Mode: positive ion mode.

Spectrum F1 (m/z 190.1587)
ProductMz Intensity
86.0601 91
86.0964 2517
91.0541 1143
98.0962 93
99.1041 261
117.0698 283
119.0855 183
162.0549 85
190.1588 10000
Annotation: Composition C13H20N+; not identified further. Elutes at 1.1 min.
Annotated peaks: 86.0964 = C5H12N+; 91.0541 = C7H7+ (loss of C6H13N); 117.0698 = C9H9+ (loss of C4H11N); 119.0855 = C9H11+ (loss of C4H9N); 190.1588 = C13H20N+ precursor

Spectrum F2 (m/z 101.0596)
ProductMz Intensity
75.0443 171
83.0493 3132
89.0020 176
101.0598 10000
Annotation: Composition C5H9O2+; not identified further. Possibly formed in the source. Elutes at 0.7 min.
Annotated peaks: 75.0443 = C3H7O2+ (loss of C2H2); 83.0493 = C5H7O+ (loss of H2O); 101.0598 = C5H9O2+ precursor

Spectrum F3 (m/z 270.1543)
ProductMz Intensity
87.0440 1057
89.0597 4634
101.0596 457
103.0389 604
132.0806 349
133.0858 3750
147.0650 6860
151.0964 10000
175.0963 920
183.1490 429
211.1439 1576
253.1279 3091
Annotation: Likely formula C10H20O7 ([M+NH4]+, ion C10H24NO7+). Elutes at 0.6 min.
Annotated peaks: 87.0440 = C4H7O2+; 89.0597 = C4H9O2+; 101.0596 = C5H9O2+; 103.0389 = C4H7O3+; 133.0858 = C6H13O3+; 147.0650 = C6H11O4+; 151.0964 = C6H15O4+; 175.0963 = C8H15O4+ (loss of C2H9NO3); 253.1279 = C10H21O7+ (loss of NH3)

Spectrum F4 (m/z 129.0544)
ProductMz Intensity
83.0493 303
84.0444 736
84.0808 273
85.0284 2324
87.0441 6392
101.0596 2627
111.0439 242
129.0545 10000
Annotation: Composition C6H9O3+; not identified further. Elutes at 0.9 min.
Annotated peaks: 83.0493 = C5H7O+ (loss of CH2O2); 85.0284 = C4H5O2+ (loss of C2H4O); 87.0441 = C4H7O2+ (loss of C2H2O); 101.0596 = C5H9O2+ (loss of CO); 129.0545 = C6H9O3+ precursor

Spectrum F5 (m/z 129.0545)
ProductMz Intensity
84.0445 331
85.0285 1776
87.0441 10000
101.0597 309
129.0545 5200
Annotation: Composition C6H9O3+; not identified further. Possibly formed in the source. Elutes at 0.6 min.
Annotated peaks: 85.0285 = C4H5O2+ (loss of C2H4O); 87.0441 = C4H7O2+ (loss of C2H2O); 129.0545 = C6H9O3+ precursor

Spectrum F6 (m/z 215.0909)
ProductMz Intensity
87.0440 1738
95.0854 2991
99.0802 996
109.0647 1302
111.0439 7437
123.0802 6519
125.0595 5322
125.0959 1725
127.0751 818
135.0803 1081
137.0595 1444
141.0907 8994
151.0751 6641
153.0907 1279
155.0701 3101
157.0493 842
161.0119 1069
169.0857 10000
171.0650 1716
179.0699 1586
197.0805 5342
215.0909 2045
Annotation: Composition C10H15O5+; not identified further. Elutes at 1.5 min.
Annotated peaks: 87.0440 = C4H7O2+; 95.0854 = C7H11+; 99.0802 = C6H11O+; 109.0647 = C7H9O+; 111.0439 = C6H7O2+; 123.0802 = C8H11O+ (loss of C2H4O4); 125.0595 = C7H9O2+ (loss of C3H6O3); 125.0959 = C8H13O+ (loss of C2H2O4); 127.0751 = C7H11O2+ (loss of C3H4O3); 135.0803 = C9H11O+ (loss of CH4O4); 137.0595 = C8H9O2+ (loss of C2H6O3); 141.0907 = C8H13O2+ (loss of C2H2O3); 151.0751 = C9H11O2+ (loss of CH2O2 + H2O); 153.0907 = C9H13O2+ (loss of CH2O3); 155.0701 = C8H11O3+ (loss of C2H4O2); 157.0493 = C7H9O4+ (loss of C3H6O); 169.0857 = C9H13O3+ (loss of CH2O2); 171.0650 = C8H11O4+ (loss of C2H4O); 179.0699 = C10H11O3+ (loss of 2 H2O); 197.0805 = C10H13O4+ (loss of H2O); 215.0909 = C10H15O5+ precursor

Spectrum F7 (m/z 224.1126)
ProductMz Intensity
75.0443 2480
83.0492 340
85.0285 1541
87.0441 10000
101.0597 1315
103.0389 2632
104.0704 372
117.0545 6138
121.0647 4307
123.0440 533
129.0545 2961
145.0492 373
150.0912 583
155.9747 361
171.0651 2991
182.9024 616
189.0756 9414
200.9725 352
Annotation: Likely formula C8H14O6 ([M+NH4]+, ion C8H18NO6+). Elutes at 0.7 min.
Ranked candidates for C8H14O6 [M+NH4]+: 0.07 CC(=O)C1(O)OC(C)C(O)C(O)C1O; 0.06 2,3,6,7-tetrahydroxyoctane-4,5-dione, CC(O)C(O)C(=O)C(=O)C(O)C(C)O; 0.87 other
Annotated peaks: 75.0443 = C3H7O2+; 85.0285 = C4H5O2+; 87.0441 = C4H7O2+; 101.0597 = C5H9O2+; 103.0389 = C4H7O3+; 117.0545 = C5H9O3+; 123.0440 = C7H7O2+; 129.0545 = C6H9O3+ (loss of C2H9NO3); 171.0651 = C8H11O4+ (loss of 2 H2O + NH3); 189.0756 = C8H13O5+ (loss of H2O + NH3)

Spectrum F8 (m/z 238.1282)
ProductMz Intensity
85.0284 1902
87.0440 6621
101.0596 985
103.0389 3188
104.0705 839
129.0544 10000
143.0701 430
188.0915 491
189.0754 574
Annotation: Composition C9H20NO6+; not identified further. Elutes at 0.8 min.
Annotated peaks: 85.0284 = C4H5O2+; 87.0440 = C4H7O2+; 101.0596 = C5H9O2+; 103.0389 = C4H7O3+; 129.0544 = C6H9O3+; 143.0701 = C7H11O3+ (loss of C2H9NO3); 188.0915 = C8H14NO4+ (loss of CH6O2); 189.0754 = C8H13O5+ (loss of CH7NO)

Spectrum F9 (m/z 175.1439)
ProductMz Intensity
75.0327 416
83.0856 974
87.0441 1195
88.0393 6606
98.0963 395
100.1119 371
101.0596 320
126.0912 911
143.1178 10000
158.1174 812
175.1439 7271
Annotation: Likely formula C8H18N2O2 ([M+H]+, ion C8H19N2O2+). Class: Carboxylic acids and derivatives. Elutes at 0.5 min.
Ranked candidates for C8H18N2O2 [M+H]+: 0.36 methyl N-(6-aminohexyl)carbamate, COC(=O)NCCCCCCN; 0.64 other
Annotated peaks: 83.0856 = C6H11+ (loss of C2H8N2O2); 87.0441 = C4H7O2+ (loss of C4H12N2); 88.0393 = C3H6NO2+ (loss of C5H13N); 126.0912 = C7H12NO+ (loss of CH7NO); 143.1178 = C7H15N2O+ (loss of CH4O); 158.1174 = C8H16NO2+ (loss of NH3); 175.1439 = C8H19N2O2+ precursor

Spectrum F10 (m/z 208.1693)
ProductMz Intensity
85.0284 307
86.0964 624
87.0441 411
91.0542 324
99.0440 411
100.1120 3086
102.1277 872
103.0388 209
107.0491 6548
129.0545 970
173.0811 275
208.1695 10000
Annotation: Likely formula C13H21NO ([M+H]+, ion C13H22NO+). Elutes at 0.8 min.
Ranked candidates: 0.17 triethyl-[(4-hydroxyphenyl)methyl]azanium, CC[N+](CC)(CC)Cc1ccc(O)cc1 as [M]+; 0.05 3-[(dipropylamino)methyl]phenol, CCCN(CCC)Cc1cccc(O)c1 as [M+H]+; 0.78 other
Annotated peaks: 86.0964 = C5H12N+; 91.0542 = C7H7+; 100.1120 = C6H14N+; 102.1277 = C6H16N+; 107.0491 = C7H7O+; 208.1695 = C13H22NO+ precursor

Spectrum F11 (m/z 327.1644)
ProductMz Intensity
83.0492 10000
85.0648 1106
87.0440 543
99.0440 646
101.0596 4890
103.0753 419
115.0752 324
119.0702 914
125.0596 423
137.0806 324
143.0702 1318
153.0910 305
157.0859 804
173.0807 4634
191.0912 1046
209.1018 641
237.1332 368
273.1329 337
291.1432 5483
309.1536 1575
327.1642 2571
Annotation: Likely formula C13H26O9 ([M+H]+, ion C13H27O9+). Elutes at 0.5 min.
Annotated peaks: 83.0492 = C5H7O+; 85.0648 = C5H9O+; 87.0440 = C4H7O2+; 99.0440 = C5H7O2+; 101.0596 = C5H9O2+; 103.0753 = C5H11O2+; 119.0702 = C5H11O3+; 125.0596 = C7H9O2+; 143.0702 = C7H11O3+; 157.0859 = C8H13O3+; 173.0807 = C8H13O4+; 191.0912 = C8H15O5+; 209.1018 = C8H17O6+; 291.1432 = C13H23O7+ (loss of 2 H2O); 309.1536 = C13H25O8+ (loss of H2O); 327.1642 = C13H27O9+ precursor

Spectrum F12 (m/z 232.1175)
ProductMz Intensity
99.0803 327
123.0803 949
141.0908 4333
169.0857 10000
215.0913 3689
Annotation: Composition C10H18NO5+; not identified further. Elutes at 1.5 min.
Annotated peaks: 123.0803 = C8H11O+; 141.0908 = C8H13O2+ (loss of C2H5NO3); 169.0857 = C9H13O3+ (loss of CH5NO2); 215.0913 = C10H15O5+ (loss of NH3)

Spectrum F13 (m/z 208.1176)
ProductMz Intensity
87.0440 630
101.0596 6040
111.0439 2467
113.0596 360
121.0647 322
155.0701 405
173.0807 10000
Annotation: Composition C8H18NO5+; not identified further. Elutes at 0.5 min.
Annotated peaks: 87.0440 = C4H7O2+; 101.0596 = C5H9O2+; 111.0439 = C6H7O2+ (loss of C2H11NO3); 155.0701 = C8H11O3+ (loss of 2 H2O + NH3); 173.0807 = C8H13O4+ (loss of H2O + NH3)

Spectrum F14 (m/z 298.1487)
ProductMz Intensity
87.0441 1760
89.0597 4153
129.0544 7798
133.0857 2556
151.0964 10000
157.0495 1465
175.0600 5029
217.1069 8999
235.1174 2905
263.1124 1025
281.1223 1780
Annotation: Composition C11H24NO8+; not identified further. Elutes at 1.1 min.
Annotated peaks: 87.0441 = C4H7O2+; 89.0597 = C4H9O2+; 129.0544 = C6H9O3+; 133.0857 = C6H13O3+; 151.0964 = C6H15O4+; 157.0495 = C7H9O4+; 217.1069 = C10H17O5+ (loss of CH7NO3); 235.1174 = C10H19O6+ (loss of CH5NO2); 263.1124 = C11H19O7+ (loss of H2O + NH3); 281.1223 = C11H21O8+ (loss of NH3)

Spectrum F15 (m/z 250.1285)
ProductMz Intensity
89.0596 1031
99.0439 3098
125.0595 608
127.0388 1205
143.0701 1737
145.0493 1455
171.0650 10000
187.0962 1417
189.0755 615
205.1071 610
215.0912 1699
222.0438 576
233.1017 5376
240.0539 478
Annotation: Likely formula C10H16O6 ([M+NH4]+, ion C10H20NO6+). Elutes at 1.4 min.
Annotated peaks: 89.0596 = C4H9O2+; 99.0439 = C5H7O2+; 125.0595 = C7H9O2+; 127.0388 = C6H7O3+; 143.0701 = C7H11O3+; 145.0493 = C6H9O4+; 171.0650 = C8H11O4+ (loss of C2H9NO2); 187.0962 = C9H15O4+ (loss of CH5NO2); 189.0755 = C8H13O5+ (loss of C2H7NO); 205.1071 = C9H17O5+ (loss of CH3NO); 215.0912 = C10H15O5+ (loss of H2O + NH3); 233.1017 = C10H17O6+ (loss of NH3)

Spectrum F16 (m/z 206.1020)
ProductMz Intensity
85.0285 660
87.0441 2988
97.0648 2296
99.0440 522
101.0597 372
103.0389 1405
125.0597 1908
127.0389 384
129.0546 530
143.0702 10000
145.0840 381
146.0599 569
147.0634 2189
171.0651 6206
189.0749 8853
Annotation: Likely formula C8H12O5 ([M+NH4]+, ion C8H16NO5+). Elutes at 0.8 min.
Annotated peaks: 85.0285 = C4H5O2+; 87.0441 = C4H7O2+; 97.0648 = C6H9O+; 99.0440 = C5H7O2+; 103.0389 = C4H7O3+; 125.0597 = C7H9O2+ (loss of CH7NO3); 129.0546 = C6H9O3+ (loss of C2H7NO2); 143.0702 = C7H11O3+ (loss of CH5NO2); 171.0651 = C8H11O4+ (loss of H2O + NH3); 189.0749 = C8H13O5+ (loss of NH3)

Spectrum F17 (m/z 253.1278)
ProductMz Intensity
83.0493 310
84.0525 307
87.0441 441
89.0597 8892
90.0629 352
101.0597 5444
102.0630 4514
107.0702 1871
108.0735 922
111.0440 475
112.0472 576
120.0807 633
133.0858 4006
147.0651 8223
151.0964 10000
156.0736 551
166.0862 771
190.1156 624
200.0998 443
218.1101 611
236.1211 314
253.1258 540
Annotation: Likely formula C10H20O7 ([M+H]+, ion C10H21O7+). Elutes at 0.7 min.
Annotated peaks: 87.0441 = C4H7O2+; 89.0597 = C4H9O2+; 101.0597 = C5H9O2+; 107.0702 = C4H11O3+; 111.0440 = C6H7O2+; 133.0858 = C6H13O3+; 147.0651 = C6H11O4+; 151.0964 = C6H15O4+; 253.1258 = C10H21O7+ precursor

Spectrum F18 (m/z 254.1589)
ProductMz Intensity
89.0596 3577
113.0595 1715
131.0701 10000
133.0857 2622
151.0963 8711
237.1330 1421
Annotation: Composition C10H24NO6+; not identified further. Elutes at 1.5 min.
Annotated peaks: 89.0596 = C4H9O2+; 113.0595 = C6H9O2+; 131.0701 = C6H11O3+; 133.0857 = C6H13O3+; 151.0963 = C6H15O4+; 237.1330 = C10H21O6+ (loss of NH3)

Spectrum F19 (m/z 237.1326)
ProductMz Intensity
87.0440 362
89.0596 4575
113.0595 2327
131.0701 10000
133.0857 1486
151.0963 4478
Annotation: Likely formula C10H20O6 ([M+H]+, ion C10H21O6+). Elutes at 1.5 min.
Ranked candidates for C10H20O6 [M+H]+: 0.08 CC(O)CC(=O)OCCOCCOCCO (in silico); 0.07 O=C(CCCO)OCCOCCOCCO (in silico); 0.85 other
Annotated peaks: 89.0596 = C4H9O2+; 113.0595 = C6H9O2+; 131.0701 = C6H11O3+; 133.0857 = C6H13O3+; 151.0963 = C6H15O4+ (loss of C4H6O2)

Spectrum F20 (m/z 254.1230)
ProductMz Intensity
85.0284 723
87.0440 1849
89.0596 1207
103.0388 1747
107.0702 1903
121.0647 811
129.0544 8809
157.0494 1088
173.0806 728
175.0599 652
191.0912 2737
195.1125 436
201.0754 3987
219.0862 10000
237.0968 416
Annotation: Likely formula C9H16O7 ([M+NH4]+, ion C9H20NO7+). Elutes at 0.5 min.
Ranked candidates for C9H16O7 [M+NH4]+: 0.04 O=C(CCC(O)C(=O)O)OCCOCCO (in silico); 0.03 O=C(O)CCC(O)C(=O)OCCOCCO (in silico); 0.03 O=C(O)CCC(OCCOCCO)C(=O)O (in silico); 0.90 other
Annotated peaks: 85.0284 = C4H5O2+; 87.0440 = C4H7O2+; 89.0596 = C4H9O2+; 103.0388 = C4H7O3+; 107.0702 = C4H11O3+; 121.0647 = C8H9O+; 129.0544 = C6H9O3+; 157.0494 = C7H9O4+ (loss of C2H11NO3); 173.0806 = C8H13O4+ (loss of CH7NO3); 175.0599 = C7H11O5+ (loss of C2H9NO2); 191.0912 = C8H15O5+ (loss of CH5NO2); 201.0754 = C9H13O5+ (loss of 2 H2O + NH3); 219.0862 = C9H15O6+ (loss of H2O + NH3); 237.0968 = C9H17O7+ (loss of NH3)

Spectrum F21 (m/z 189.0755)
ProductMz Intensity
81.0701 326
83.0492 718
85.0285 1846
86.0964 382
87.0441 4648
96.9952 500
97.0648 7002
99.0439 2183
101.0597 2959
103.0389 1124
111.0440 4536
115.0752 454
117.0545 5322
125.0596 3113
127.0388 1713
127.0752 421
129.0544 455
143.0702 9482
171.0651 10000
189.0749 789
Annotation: Composition C8H13O5+; not identified further. Elutes at 0.7 min.
Annotated peaks: 83.0492 = C5H7O+; 85.0285 = C4H5O2+; 87.0441 = C4H7O2+; 97.0648 = C6H9O+ (loss of C2H4O4); 99.0439 = C5H7O2+ (loss of C3H6O3); 101.0597 = C5H9O2+ (loss of C3H4O3); 103.0389 = C4H7O3+ (loss of C4H6O2); 111.0440 = C6H7O2+ (loss of C2H6O3); 115.0752 = C6H11O2+ (loss of C2H2O3); 117.0545 = C5H9O3+ (loss of C3H4O2); 125.0596 = C7H9O2+ (loss of CH2O2 + H2O); 127.0388 = C6H7O3+ (loss of C2H6O2); 127.0752 = C7H11O2+ (loss of CH2O3); 129.0544 = C6H9O3+ (loss of C2H4O2); 143.0702 = C7H11O3+ (loss of CH2O2); 171.0651 = C8H11O4+ (loss of H2O); 189.0749 = C8H13O5+ precursor

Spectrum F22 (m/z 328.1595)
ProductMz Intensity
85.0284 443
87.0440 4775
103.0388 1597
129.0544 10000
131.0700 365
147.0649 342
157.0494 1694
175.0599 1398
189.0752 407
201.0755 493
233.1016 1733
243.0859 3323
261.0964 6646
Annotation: Likely formula C12H22O9 ([M+NH4]+, ion C12H26NO9+). Elutes at 0.9 min.
Annotated peaks: 85.0284 = C4H5O2+; 87.0440 = C4H7O2+; 103.0388 = C4H7O3+; 129.0544 = C6H9O3+; 157.0494 = C7H9O4+; 175.0599 = C7H11O5+; 201.0755 = C9H13O5+; 233.1016 = C10H17O6+ (loss of C2H9NO3); 243.0859 = C11H15O6+ (loss of CH11NO3); 261.0964 = C11H17O7+ (loss of CH9NO2)

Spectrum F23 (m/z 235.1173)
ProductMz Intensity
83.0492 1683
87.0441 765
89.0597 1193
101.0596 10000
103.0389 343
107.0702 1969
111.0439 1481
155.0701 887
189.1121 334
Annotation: Composition C10H19O6+; not identified further. Elutes at 0.7 min.
Annotated peaks: 83.0492 = C5H7O+; 87.0441 = C4H7O2+; 89.0597 = C4H9O2+; 101.0596 = C5H9O2+; 107.0702 = C4H11O3+; 111.0439 = C6H7O2+; 155.0701 = C8H11O3+ (loss of C2H8O3)

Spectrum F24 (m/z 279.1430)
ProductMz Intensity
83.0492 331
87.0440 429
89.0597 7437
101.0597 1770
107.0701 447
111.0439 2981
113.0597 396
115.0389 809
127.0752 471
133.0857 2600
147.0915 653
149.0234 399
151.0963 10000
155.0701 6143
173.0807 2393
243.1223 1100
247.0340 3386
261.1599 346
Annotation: Likely formula C12H22O7 ([M+H]+, ion C12H23O7+). Elutes at 1.5 min.
Annotated peaks: 87.0440 = C4H7O2+; 89.0597 = C4H9O2+; 101.0597 = C5H9O2+; 107.0701 = C4H11O3+; 111.0439 = C6H7O2+; 115.0389 = C5H7O3+; 127.0752 = C7H11O2+; 133.0857 = C6H13O3+; 151.0963 = C6H15O4+; 173.0807 = C8H13O4+; 243.1223 = C12H19O5+ (loss of 2 H2O)

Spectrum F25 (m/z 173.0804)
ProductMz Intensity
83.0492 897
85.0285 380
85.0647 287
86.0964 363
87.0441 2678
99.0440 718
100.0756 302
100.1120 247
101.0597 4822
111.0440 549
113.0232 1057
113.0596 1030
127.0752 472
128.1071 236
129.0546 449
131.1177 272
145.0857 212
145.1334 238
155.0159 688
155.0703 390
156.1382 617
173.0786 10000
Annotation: Unknown. Elutes at 0.6 min.

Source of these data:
Sample origin: Homo sapiens
Mass spectrometer: Q Exactive
Sample: clinical group: no disease reported; extract: methanol-water (1:1); material: tooth powder; method: C18 reverse phase, ESI positive, Q Exactive
Project: phase2 1000 teeth
